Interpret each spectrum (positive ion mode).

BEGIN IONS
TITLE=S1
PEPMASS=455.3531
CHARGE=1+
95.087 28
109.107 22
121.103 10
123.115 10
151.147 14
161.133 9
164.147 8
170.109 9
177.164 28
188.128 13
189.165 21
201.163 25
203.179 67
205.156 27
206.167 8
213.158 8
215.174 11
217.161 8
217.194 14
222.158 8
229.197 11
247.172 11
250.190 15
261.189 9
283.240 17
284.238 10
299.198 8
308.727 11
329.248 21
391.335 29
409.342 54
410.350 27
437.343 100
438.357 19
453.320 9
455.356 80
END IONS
Ion formula C30H47O3+; adduct and structure open. Likely class: Prenol lipids. Estimated probability 0.99. Retention 449 s.
Assigned peaks: 95.087 C7H11+; 121.103 C9H13+; 123.115 C9H15+; 151.147 C11H19+; 161.133 C12H17+; 177.164 C13H21+; 189.165 C14H21+; 201.163 C15H21+; 203.179 C15H23+; 217.194 C16H25+; 229.197 C17H25+; 247.172 C16H23O2+; 283.240 C21H31+; 299.198 C20H27O2+; 329.248 C22H33O2+; 391.335 C29H43+ loss of CH2O2 + H2O; 409.342 C29H45O+ loss of CH2O2; 437.343 C30H45O2+ loss of H2O; 455.356 precursor

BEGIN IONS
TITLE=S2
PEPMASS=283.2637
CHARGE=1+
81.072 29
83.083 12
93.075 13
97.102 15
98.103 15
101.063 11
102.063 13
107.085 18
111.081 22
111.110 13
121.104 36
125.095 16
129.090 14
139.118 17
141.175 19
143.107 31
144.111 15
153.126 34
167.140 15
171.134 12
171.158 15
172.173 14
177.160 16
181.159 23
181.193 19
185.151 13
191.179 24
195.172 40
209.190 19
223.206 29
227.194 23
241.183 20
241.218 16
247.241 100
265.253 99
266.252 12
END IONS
Ion formula C18H35O2+; adduct and structure open. Likely class: Fatty Acyls. Estimated probability 1.00. Retention 467 s.
Assigned peaks: 81.072 C6H9+; 97.102 C7H13+; 107.085 C8H11+; 111.081 C7H11O+; 125.095 C8H13O+; 129.090 C7H13O2+; 143.107 C8H15O2+; 153.126 C10H17O+; 181.159 C12H21O+; 181.193 C13H25+; 185.151 C11H21O2+ loss of C7H14; 195.172 C13H23O+ loss of C5H12O; 209.190 C14H25O+ loss of C4H10O; 223.206 C15H27O+ loss of C3H8O; 241.218 C15H29O2+ loss of C3H6; 247.241 C18H31+ loss of 2 H2O; 265.253 C18H33O+ loss of H2O

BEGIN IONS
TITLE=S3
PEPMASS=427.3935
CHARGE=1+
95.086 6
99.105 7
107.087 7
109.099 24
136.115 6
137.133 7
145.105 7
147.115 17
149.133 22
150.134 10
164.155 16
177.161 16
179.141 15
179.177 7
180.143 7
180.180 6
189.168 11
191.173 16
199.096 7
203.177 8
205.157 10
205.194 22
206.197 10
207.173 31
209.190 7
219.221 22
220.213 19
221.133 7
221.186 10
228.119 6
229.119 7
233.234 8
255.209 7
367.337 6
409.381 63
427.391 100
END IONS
Ion formula C30H51O+; adduct and structure open. Likely class: Prenol lipids. Estimated probability 0.99. Retention 472 s.
Assigned peaks: 95.086 C7H11+; 107.087 C8H11+; 109.099 C8H13+; 137.133 C10H17+; 147.115 C11H15+; 149.133 C11H17+; 179.141 C12H19O+; 203.177 C15H23+; 205.157 C14H21O+; 205.194 C15H25+; 207.173 C14H23O+; 209.190 C14H25O+; 255.209 C19H27+; 367.337 C27H43+ loss of C3H8O; 409.381 C30H49+ loss of H2O; 427.391 precursor
Structure candidates for C30H50O [M+H]+, most likely first: cycloartenol, CC(C)=CCCC(C)C1CCC2(C)C3CCC4C(C)(C)C(O)CCC45CC35CCC12C (0.10); Isoarborinol, CC(C)C1CCC2C1(C)CCC1(C)C3CCC4C(C)(CCC(O)C4(C)C)C3=CCC21C (0.05); Butyrospermol, CC(C)=CCCC(C)C1CCC2(C)C3=CCC4C(C)(C)C(O)CCC4(C)C3CCC12C (0.04); not listed (0.81)

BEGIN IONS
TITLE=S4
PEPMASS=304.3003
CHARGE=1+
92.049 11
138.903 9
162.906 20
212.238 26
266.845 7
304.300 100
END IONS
Ion formula C21H38N+; adduct and structure open. Likely class: Benzene and substituted derivatives. Estimated probability 0.92. Retention 528 s.
Assigned peaks: 92.049 C6H6N+; 212.238 C14H30N+ loss of C7H8; 304.300 precursor

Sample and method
Sample origin: Homo sapiens
Acquired on: maXis
Preparation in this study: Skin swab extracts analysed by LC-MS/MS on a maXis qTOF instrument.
Material: skin swab extract
Title: skin swabs
